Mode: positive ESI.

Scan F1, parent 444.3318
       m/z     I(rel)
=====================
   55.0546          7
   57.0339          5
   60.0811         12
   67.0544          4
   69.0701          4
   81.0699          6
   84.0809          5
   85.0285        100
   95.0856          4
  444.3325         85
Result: Lipid: CAR 17:1;O2 (C24H45NO6, [M+H]+). Elutes at 322 s. CE 53.
Annotated peaks: m/z 55.0546 C4H7+ | m/z 57.0339 C3H5O+ | m/z 60.0811 C3H10N+ | m/z 69.0701 C5H9+ | m/z 81.0699 C6H9+ | m/z 84.0809 C5H10N+ | m/z 85.0285 C4H5O2+ | m/z 444.3325 C24H46NO6+ precursor

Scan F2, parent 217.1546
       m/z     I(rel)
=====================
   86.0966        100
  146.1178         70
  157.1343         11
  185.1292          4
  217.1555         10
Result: C10H21N2O3+; most likely C10H20N2O3 as [M+H]+. No structure assigned. Confidence 0.99. Elutes at 373 s. CE 53.
Annotated peaks: m/z 86.0966 C5H12N+ | m/z 146.1178 C7H16NO2+ loss of C3H5NO | m/z 157.1343 C8H17N2O+ loss of C2H4O2 | m/z 217.1555 C10H21N2O3+ precursor

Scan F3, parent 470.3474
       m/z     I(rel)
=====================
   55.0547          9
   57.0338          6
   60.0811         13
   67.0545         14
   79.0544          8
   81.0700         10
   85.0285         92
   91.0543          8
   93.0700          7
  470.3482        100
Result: CAR 19:2;O2, C26H47NO6, [M+H]+; acylcarnitine by its class-specific fragments. Elutes at 319 s. CE 53.
Annotated peaks: m/z 55.0547 C4H7+ | m/z 57.0338 C3H5O+ | m/z 60.0811 C3H10N+ | m/z 67.0545 C5H7+ | m/z 79.0544 C6H7+ | m/z 81.0700 C6H9+ | m/z 85.0285 C4H5O2+ | m/z 91.0543 C7H7+ | m/z 93.0700 C7H9+ | m/z 470.3482 C26H48NO6+ precursor

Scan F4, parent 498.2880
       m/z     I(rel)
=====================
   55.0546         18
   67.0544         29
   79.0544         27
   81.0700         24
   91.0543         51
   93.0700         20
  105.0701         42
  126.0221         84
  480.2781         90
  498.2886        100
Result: Composition C26H44NO6S+; not identified further. Class: Steroids and steroid derivatives. Confidence 1.00. Elutes at 360 s. CE 53.
Annotated peaks: m/z 55.0546 C4H7+ | m/z 67.0544 C5H7+ | m/z 79.0544 C6H7+ | m/z 81.0700 C6H9+ | m/z 91.0543 C7H7+ | m/z 93.0700 C7H9+ | m/z 105.0701 C8H9+ | m/z 126.0221 C2H8NO3S+ | m/z 480.2781 C26H42NO5S+ loss of H2O | m/z 498.2886 C26H44NO6S+ precursor

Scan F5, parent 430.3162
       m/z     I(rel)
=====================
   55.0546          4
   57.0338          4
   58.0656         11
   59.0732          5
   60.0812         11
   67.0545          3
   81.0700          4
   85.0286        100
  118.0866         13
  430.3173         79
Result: CAR 16:1;O2, C23H43NO6, [M+H]+; acylcarnitine by its class-specific fragments. Elutes at 341 s. CE 53.
Annotated peaks: m/z 57.0338 C3H5O+ | m/z 58.0656 C3H8N+ | m/z 60.0812 C3H10N+ | m/z 85.0286 C4H5O2+ | m/z 118.0866 C5H12NO2+ | m/z 430.3173 C23H44NO6+ precursor

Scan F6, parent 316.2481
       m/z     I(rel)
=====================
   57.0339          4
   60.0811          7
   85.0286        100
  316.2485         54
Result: C17H33NO4, seen as [M+H]+: CAR 10:0. Branching and the place of the chain on the backbone are not determined. Elutes at 331 s. CE 53.
Annotated peaks: m/z 57.0339 C3H5O+ | m/z 60.0811 C3H10N+ | m/z 85.0286 C4H5O2+ | m/z 316.2485 C17H34NO4+ precursor

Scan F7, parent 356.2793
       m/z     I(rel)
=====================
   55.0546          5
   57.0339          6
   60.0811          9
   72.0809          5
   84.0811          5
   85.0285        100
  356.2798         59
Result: Fragments are those of a acylcarnitine. Mass fits CAR 13:1, C20H37NO4, as [M+H]+. Elutes at 322 s. CE 53.
Annotated peaks: m/z 55.0546 C4H7+ | m/z 57.0339 C3H5O+ | m/z 60.0811 C3H10N+ | m/z 72.0809 C4H10N+ | m/z 84.0811 C5H10N+ | m/z 85.0285 C4H5O2+ | m/z 356.2798 C20H38NO4+ precursor

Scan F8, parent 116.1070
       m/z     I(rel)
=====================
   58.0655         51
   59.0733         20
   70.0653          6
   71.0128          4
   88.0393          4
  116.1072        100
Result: Composition C6H14NO+; not identified further. Confidence 1.00. Elutes at 354 s. CE 53.
Annotated peaks: m/z 58.0655 C3H8N+ loss of C3H6O | m/z 70.0653 C4H8N+ loss of C2H6O | m/z 116.1072 C6H14NO+ precursor

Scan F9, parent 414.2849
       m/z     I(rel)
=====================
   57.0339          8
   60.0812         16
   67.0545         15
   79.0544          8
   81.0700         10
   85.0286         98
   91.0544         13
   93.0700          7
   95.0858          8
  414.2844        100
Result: Fragments are those of a acylcarnitine. Mass fits CAR 15:2;O2, C22H39NO6, as [M+H]+. Elutes at 328 s. CE 53.
Annotated peaks: m/z 57.0339 C3H5O+ | m/z 60.0812 C3H10N+ | m/z 67.0545 C5H7+ | m/z 79.0544 C6H7+ | m/z 81.0700 C6H9+ | m/z 85.0286 C4H5O2+ | m/z 91.0544 C7H7+ | m/z 93.0700 C7H9+ | m/z 95.0858 C7H11+ | m/z 414.2844 C22H40NO6+ precursor

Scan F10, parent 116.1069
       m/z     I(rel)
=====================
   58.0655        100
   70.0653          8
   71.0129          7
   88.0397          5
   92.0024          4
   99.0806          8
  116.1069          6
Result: Composition C6H14NO+; not identified further. Confidence 1.00. Elutes at 390 s. CE 53.
Annotated peaks: m/z 58.0655 C3H8N+ loss of C3H6O | m/z 70.0653 C4H8N+ loss of C2H6O | m/z 99.0806 C6H11O+ loss of NH3 | m/z 116.1069 C6H14NO+ precursor

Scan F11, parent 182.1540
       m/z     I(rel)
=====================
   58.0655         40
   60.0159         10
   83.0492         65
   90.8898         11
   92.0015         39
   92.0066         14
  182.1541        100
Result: Composition C11H20NO+; not identified further. Confidence 0.98. Elutes at 322 s. CE 53.
Annotated peaks: m/z 58.0655 C3H8N+ | m/z 83.0492 C5H7O+ loss of C6H13N | m/z 182.1541 C11H20NO+ precursor

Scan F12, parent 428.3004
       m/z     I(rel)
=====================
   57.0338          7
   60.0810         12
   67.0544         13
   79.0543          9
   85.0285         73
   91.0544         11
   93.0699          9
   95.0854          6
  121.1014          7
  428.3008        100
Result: [M+H]+ of CAR 16:2;O2, C23H41NO6 (rule-based lipid annotation). Elutes at 351 s. CE 53.
Annotated peaks: m/z 57.0338 C3H5O+ | m/z 60.0810 C3H10N+ | m/z 67.0544 C5H7+ | m/z 79.0543 C6H7+ | m/z 85.0285 C4H5O2+ | m/z 91.0544 C7H7+ | m/z 93.0699 C7H9+ | m/z 95.0854 C7H11+ | m/z 121.1014 C9H13+ | m/z 428.3008 C23H42NO6+ precursor

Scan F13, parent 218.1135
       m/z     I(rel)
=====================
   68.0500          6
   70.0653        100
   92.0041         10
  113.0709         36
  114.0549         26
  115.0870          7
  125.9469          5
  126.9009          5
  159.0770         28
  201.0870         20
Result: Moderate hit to Acetylcitrulline, CC(=O)NC(CCCNC(N)=O)C(=O)O; C8H15N3O4 as [M+H]+. The formula is firmer than the structure. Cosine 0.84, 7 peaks. Elutes at 387 s. CE 53.
Annotated peaks: m/z 70.0653 C4H8N+ | m/z 113.0709 C5H9N2O+ | m/z 114.0549 C5H8NO2+ | m/z 115.0870 C5H11N2O+ | m/z 159.0770 C6H11N2O3+ loss of C2H5NO | m/z 201.0870 C8H13N2O4+ loss of NH3

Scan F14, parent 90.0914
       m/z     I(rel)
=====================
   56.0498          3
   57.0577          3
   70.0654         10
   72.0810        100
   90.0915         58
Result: Composition C4H12NO+; not identified further. May be an in-source fragment. Confidence 1.00. Elutes at 325 s. CE 53.
Annotated peaks: m/z 72.0810 C4H10N+ loss of H2O | m/z 90.0915 C4H12NO+ precursor

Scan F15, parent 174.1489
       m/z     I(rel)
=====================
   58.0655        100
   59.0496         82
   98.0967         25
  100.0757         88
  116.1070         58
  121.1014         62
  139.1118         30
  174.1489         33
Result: Composition C9H20NO2+; not identified further. Confidence 0.99. Elutes at 351 s. CE 53.
Annotated peaks: m/z 58.0655 C3H8N+ | m/z 59.0496 C3H7O+ | m/z 98.0967 C6H12N+ loss of C3H8O2 | m/z 100.0757 C5H10NO+ loss of C4H10O | m/z 116.1070 C6H14NO+ loss of C3H6O | m/z 121.1014 C9H13+ loss of 2 H2O + NH3 | m/z 139.1118 C9H15O+ loss of H2O + NH3 | m/z 174.1489 C9H20NO2+ precursor

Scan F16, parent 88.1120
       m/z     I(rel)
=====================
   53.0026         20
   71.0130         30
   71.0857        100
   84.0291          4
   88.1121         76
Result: Composition C5H14N+; not identified further. Confidence 0.93. Elutes at 354 s. CE 53.
Annotated peaks: m/z 71.0857 C5H11+ loss of NH3 | m/z 88.1121 C5H14N+ precursor

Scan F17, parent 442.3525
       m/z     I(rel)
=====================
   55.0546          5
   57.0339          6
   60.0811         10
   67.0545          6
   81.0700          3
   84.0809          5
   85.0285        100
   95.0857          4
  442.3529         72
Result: acylcarnitine; CAR 18:1;O; C25H47NO5; [M+H]+. The places of the oxygens and of any double bond are not determined. Elutes at 390 s. CE 53.
Annotated peaks: m/z 55.0546 C4H7+ | m/z 57.0339 C3H5O+ | m/z 60.0811 C3H10N+ | m/z 67.0545 C5H7+ | m/z 84.0809 C5H10N+ | m/z 85.0285 C4H5O2+ | m/z 442.3529 C25H48NO5+ precursor

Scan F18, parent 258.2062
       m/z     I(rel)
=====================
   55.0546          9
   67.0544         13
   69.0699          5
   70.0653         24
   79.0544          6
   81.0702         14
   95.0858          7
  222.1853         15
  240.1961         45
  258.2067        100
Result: C14H28NO3+; most likely C14H27NO3 as [M+H]+. No structure assigned. Confidence 0.98. Elutes at 344 s. CE 53.
Structure candidates for C14H27NO3 [M+H]+, most likely first: CC1NC(CCCCCCCC(=O)O)CCC1O (46%) | other (54%)
Annotated peaks: m/z 55.0546 C4H7+ | m/z 67.0544 C5H7+ | m/z 69.0699 C5H9+ | m/z 70.0653 C4H8N+ | m/z 79.0544 C6H7+ | m/z 81.0702 C6H9+ | m/z 95.0858 C7H11+ | m/z 222.1853 C14H24NO+ loss of 2 H2O | m/z 240.1961 C14H26NO2+ loss of H2O | m/z 258.2067 C14H28NO3+ precursor

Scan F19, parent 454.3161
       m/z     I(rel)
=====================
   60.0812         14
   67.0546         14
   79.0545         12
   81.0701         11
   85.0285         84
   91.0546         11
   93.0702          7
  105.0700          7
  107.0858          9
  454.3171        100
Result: Fragments are those of a acylcarnitine. Mass fits CAR 18:3;O2, C25H43NO6, as [M+H]+. Elutes at 348 s. CE 53.
Annotated peaks: m/z 60.0812 C3H10N+ | m/z 67.0546 C5H7+ | m/z 79.0545 C6H7+ | m/z 81.0701 C6H9+ | m/z 85.0285 C4H5O2+ | m/z 91.0546 C7H7+ | m/z 93.0702 C7H9+ | m/z 105.0700 C8H9+ | m/z 107.0858 C8H11+ | m/z 454.3171 C25H44NO6+ precursor

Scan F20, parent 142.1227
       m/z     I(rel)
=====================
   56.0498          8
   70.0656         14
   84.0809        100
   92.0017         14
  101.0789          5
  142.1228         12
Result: C8H16NO+; most likely C8H15NO as [M+H]+. No structure assigned. Confidence 0.95. Elutes at 364 s. CE 53.
Structure candidates for C8H15NO [M+H]+, most likely first: Pelletierine, CC(=O)CC1CCCCN1 (42%) | Hygrine, CC(=O)CC1CCCN1C (7%) | 3-prop-2-enoxypiperidine, C=CCOC1CCCNC1 (5%) | other (46%)
Annotated peaks: m/z 56.0498 C3H6N+ loss of C5H10O | m/z 70.0656 C4H8N+ loss of C4H8O | m/z 84.0809 C5H10N+ loss of C3H6O | m/z 142.1228 C8H16NO+ precursor

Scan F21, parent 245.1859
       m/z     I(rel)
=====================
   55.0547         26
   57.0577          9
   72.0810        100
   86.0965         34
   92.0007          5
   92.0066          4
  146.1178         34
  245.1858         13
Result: C12H25N2O3+; most likely C12H24N2O3 as [M+H]+. No structure assigned. Confidence 0.97. Elutes at 328 s. CE 53.
Annotated peaks: m/z 55.0547 C4H7+ | m/z 72.0810 C4H10N+ | m/z 86.0965 C5H12N+ | m/z 146.1178 C7H16NO2+ loss of C5H9NO | m/z 245.1858 C12H25N2O3+ precursor

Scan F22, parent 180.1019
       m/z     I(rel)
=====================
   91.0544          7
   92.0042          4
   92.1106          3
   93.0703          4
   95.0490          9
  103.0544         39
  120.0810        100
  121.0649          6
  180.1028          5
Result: C10H14NO2+; most likely C10H13NO2 as [M+H]+. No structure assigned. Confidence 0.98. Elutes at 319 s. CE 53.
Structure candidates for C10H13NO2 [M+H]+, most likely first: Methyl l-phenylalaninate, COC(=O)C(N)Cc1ccccc1 (38%) | other (62%)
Annotated peaks: m/z 91.0544 C7H7+ loss of C3H7NO2 | m/z 93.0703 C7H9+ loss of C3H5NO2 | m/z 95.0490 C6H7O+ loss of C4H7NO | m/z 103.0544 C8H7+ loss of C2H7NO2 | m/z 120.0810 C8H10N+ loss of C2H4O2 | m/z 121.0649 C8H9O+ loss of C2H5NO | m/z 180.1028 C10H14NO2+ precursor

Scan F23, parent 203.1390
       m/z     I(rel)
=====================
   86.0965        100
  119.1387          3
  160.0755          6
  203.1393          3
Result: Composition C9H19N2O3+; not identified further. Confidence 0.91. Elutes at 387 s. CE 53.
Structure candidates for C9H18N2O3 [M+H]+, most likely first: Leu-ala, CC(C)CC(N)C(=O)NC(C)C(=O)O (7%) | Ala-Leu, CC(C)CC(NC(=O)C(C)N)C(=O)O (4%) | Ala-Ile, CCC(C)C(NC(=O)C(C)N)C(=O)O (3%) | other (86%)
Annotated peaks: m/z 86.0965 C5H12N+ | m/z 203.1393 C9H19N2O3+ precursor

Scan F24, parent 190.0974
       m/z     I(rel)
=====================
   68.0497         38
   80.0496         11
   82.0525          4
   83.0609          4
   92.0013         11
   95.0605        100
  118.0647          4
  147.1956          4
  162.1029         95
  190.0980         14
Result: C10H12N3O+; most likely C10H11N3O as [M+H]+. No structure assigned. Confidence 0.98. Elutes at 345 s. CE 53.
Structure candidates for C10H11N3O [M+H]+, most likely first: O=Cc1ccn(CCc2cnc[nH]2)c1 (in silico) (6%) | O=Cc1cccn1CCc1cnc[nH]1 (in silico) (5%) | other (89%)
Annotated peaks: m/z 68.0497 C4H6N+ | m/z 80.0496 C5H6N+ | m/z 92.0013 C4N2O+• | m/z 95.0605 C5H7N2+ loss of C5H5NO | m/z 162.1029 C9H12N3+ loss of CO | m/z 190.0980 C10H12N3O+ precursor

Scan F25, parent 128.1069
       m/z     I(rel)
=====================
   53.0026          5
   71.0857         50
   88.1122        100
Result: Composition C7H14NO+; not identified further. Confidence 0.96. Elutes at 358 s. CE 53.
Annotated peaks: m/z 53.0026 C3HO+ loss of C4H13N | m/z 71.0857 C5H11+ loss of C2H3NO

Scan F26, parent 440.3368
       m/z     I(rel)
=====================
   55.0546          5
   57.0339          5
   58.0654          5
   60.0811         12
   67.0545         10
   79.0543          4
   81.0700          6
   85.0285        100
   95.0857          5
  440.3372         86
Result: Fragments are those of a acylcarnitine. Mass fits CAR 18:2;O, C25H45NO5, as [M+H]+. Elutes at 390 s. CE 53.
Annotated peaks: m/z 55.0546 C4H7+ | m/z 57.0339 C3H5O+ | m/z 58.0654 C3H8N+ | m/z 60.0811 C3H10N+ | m/z 67.0545 C5H7+ | m/z 79.0543 C6H7+ | m/z 81.0700 C6H9+ | m/z 85.0285 C4H5O2+ | m/z 95.0857 C7H11+ | m/z 440.3372 C25H46NO5+ precursor

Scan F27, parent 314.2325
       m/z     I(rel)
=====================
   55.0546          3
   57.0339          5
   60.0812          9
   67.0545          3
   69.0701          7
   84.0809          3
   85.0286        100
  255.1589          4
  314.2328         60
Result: acylcarnitine; CAR 10:1; C17H31NO4; [M+H]+. Elutes at 331 s. CE 53.
Annotated peaks: m/z 57.0339 C3H5O+ | m/z 60.0812 C3H10N+ | m/z 69.0701 C5H9+ | m/z 85.0286 C4H5O2+ | m/z 314.2328 C17H32NO4+ precursor

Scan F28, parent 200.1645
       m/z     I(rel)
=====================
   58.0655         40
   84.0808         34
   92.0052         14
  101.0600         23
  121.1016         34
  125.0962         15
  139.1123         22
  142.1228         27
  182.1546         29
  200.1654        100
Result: Tentative composition C11H22NO2+. Confidence 0.79. Elutes at 364 s. CE 53.
Annotated peaks: m/z 58.0655 C3H8N+ | m/z 84.0808 C5H10N+ | m/z 101.0600 C5H9O2+ loss of C6H13N | m/z 121.1016 C9H13+ loss of C2H9NO2 | m/z 125.0962 C8H13O+ loss of C3H9NO | m/z 139.1123 C9H15O+ loss of C2H7NO | m/z 142.1228 C8H16NO+ loss of C3H6O | m/z 182.1546 C11H20NO+ loss of H2O | m/z 200.1654 C11H22NO2+ precursor

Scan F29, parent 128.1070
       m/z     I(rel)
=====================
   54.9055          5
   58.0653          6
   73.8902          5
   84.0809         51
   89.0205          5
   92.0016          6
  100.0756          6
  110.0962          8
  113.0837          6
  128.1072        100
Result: Composition C7H14NO+; not identified further. Confidence 0.99. Elutes at 384 s. CE 53.
Annotated peaks: m/z 58.0653 C3H8N+ loss of C4H6O | m/z 84.0809 C5H10N+ loss of C2H4O | m/z 100.0756 C5H10NO+ loss of C2H4 | m/z 110.0962 C7H12N+ loss of H2O | m/z 128.1072 C7H14NO+ precursor

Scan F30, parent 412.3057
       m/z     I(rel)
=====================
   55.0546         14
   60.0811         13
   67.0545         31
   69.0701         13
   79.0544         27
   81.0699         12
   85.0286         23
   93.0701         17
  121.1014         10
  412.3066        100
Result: Fragments are those of a acylcarnitine. Mass fits CAR 16:2;O, C23H41NO5, as [M+H]+. Elutes at 332 s. CE 53.
Annotated peaks: m/z 55.0546 C4H7+ | m/z 60.0811 C3H10N+ | m/z 67.0545 C5H7+ | m/z 69.0701 C5H9+ | m/z 79.0544 C6H7+ | m/z 81.0699 C6H9+ | m/z 85.0286 C4H5O2+ | m/z 93.0701 C7H9+ | m/z 121.1014 C9H13+ | m/z 412.3066 C23H42NO5+ precursor

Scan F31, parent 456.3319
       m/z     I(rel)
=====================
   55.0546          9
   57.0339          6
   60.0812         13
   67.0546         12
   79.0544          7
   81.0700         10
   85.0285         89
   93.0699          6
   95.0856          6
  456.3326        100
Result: acylcarnitine; CAR 18:2;O2; C25H45NO6; [M+H]+. Elutes at 341 s. CE 53.
Annotated peaks: m/z 55.0546 C4H7+ | m/z 57.0339 C3H5O+ | m/z 60.0812 C3H10N+ | m/z 67.0546 C5H7+ | m/z 79.0544 C6H7+ | m/z 81.0700 C6H9+ | m/z 85.0285 C4H5O2+ | m/z 93.0699 C7H9+ | m/z 95.0856 C7H11+ | m/z 456.3326 C25H46NO6+ precursor

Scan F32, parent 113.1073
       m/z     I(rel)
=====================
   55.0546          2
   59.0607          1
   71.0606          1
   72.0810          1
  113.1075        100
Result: Composition C6H13N2+; not identified further. Confidence 1.00. Elutes at 351 s. CE 53.
Annotated peaks: m/z 55.0546 C4H7+ loss of C2H6N2 | m/z 59.0607 C2H7N2+ loss of C4H6 | m/z 71.0606 C3H7N2+ loss of C3H6 | m/z 72.0810 C4H10N+ loss of C2H3N | m/z 113.1075 C6H13N2+ precursor

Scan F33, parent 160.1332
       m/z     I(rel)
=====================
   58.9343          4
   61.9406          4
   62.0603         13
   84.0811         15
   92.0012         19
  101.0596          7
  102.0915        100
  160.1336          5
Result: Composition C8H18NO2+; not identified further. Confidence 1.00. Elutes at 384 s. CE 53.
Annotated peaks: m/z 62.0603 C2H8NO+ loss of C6H10O | m/z 84.0811 C5H10N+ loss of C3H8O2 | m/z 101.0596 C5H9O2+ loss of C3H9N | m/z 102.0915 C5H12NO+ loss of C3H6O | m/z 160.1336 C8H18NO2+ precursor

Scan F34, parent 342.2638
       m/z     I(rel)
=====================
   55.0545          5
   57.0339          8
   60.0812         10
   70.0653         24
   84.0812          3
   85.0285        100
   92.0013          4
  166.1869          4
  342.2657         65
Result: Composition C19H36NO4+; not identified further. Confidence 1.00. Elutes at 331 s. CE 53.
Annotated peaks: m/z 55.0545 C4H7+ | m/z 57.0339 C3H5O+ | m/z 60.0812 C3H10N+ | m/z 70.0653 C4H8N+ | m/z 85.0285 C4H5O2+ | m/z 342.2657 C19H36NO4+ precursor

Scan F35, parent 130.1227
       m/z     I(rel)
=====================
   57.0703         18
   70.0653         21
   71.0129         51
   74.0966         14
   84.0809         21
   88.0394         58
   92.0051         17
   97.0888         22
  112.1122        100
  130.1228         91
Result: C7H16NO+; most likely C7H15NO as [M+H]+. No structure assigned. Confidence 0.94. Elutes at 387 s. CE 53.
Annotated peaks: m/z 57.0703 C4H9+ loss of C3H7NO | m/z 70.0653 C4H8N+ loss of C3H8O | m/z 74.0966 C4H12N+ loss of C3H4O | m/z 84.0809 C5H10N+ loss of C2H6O | m/z 112.1122 C7H14N+ loss of H2O | m/z 130.1228 C7H16NO+ precursor

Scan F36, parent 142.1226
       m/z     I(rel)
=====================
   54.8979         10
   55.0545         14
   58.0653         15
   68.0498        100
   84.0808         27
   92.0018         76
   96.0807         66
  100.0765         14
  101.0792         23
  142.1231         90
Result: Composition C8H16NO+; not identified further. Confidence 0.99. Elutes at 390 s. CE 53.
Annotated peaks: m/z 55.0545 C4H7+ loss of C4H9NO | m/z 58.0653 C3H8N+ loss of C5H8O | m/z 68.0498 C4H6N+ loss of C4H10O | m/z 84.0808 C5H10N+ loss of C3H6O | m/z 96.0807 C6H10N+ loss of C2H6O | m/z 100.0765 C5H10NO+ loss of C3H6 | m/z 142.1231 C8H16NO+ precursor

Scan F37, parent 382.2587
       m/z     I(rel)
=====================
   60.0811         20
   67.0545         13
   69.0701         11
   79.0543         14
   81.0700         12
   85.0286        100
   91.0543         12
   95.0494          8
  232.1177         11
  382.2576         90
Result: Lipid: CAR 14:3;O (C21H35NO5, [M+H]+). Elutes at 329 s. CE 53.
Annotated peaks: m/z 60.0811 C3H10N+ | m/z 67.0545 C5H7+ | m/z 69.0701 C5H9+ | m/z 79.0543 C6H7+ | m/z 81.0700 C6H9+ | m/z 85.0286 C4H5O2+ | m/z 91.0543 C7H7+ | m/z 95.0494 C6H7O+ | m/z 232.1177 C10H18NO5+ | m/z 382.2576 C21H36NO5+ precursor

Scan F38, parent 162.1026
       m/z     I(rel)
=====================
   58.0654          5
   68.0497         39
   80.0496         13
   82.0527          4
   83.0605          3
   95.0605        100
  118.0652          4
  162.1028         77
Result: C9H12N3+; most likely C9H11N3 as [M+H]+. No structure assigned. Confidence 0.97. Elutes at 329 s. CE 53.
Structure candidates for C9H11N3 [M+H]+, most likely first: 5-(2-pyrrol-1-ylethyl)-1H-imidazole, c1ccn(CCc2cnc[nH]2)c1 (45%) | other (55%)
Annotated peaks: m/z 58.0654 C3H8N+ | m/z 68.0497 C4H6N+ loss of C5H6N2 | m/z 80.0496 C5H6N+ loss of C4H6N2 | m/z 95.0605 C5H7N2+ loss of C4H5N | m/z 118.0652 C8H8N+ loss of CH4N2 | m/z 162.1028 C9H12N3+ precursor

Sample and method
Organism or sample type: Mus musculus
Acquired on: Thermo Q Exactive Orbitrap
Sample metadata: material: duodenum intestinal content; chromatography: HILIC; Merck SeQuant ZIC-HILIC (150 x 2.1 mm, 5 µm)
Project: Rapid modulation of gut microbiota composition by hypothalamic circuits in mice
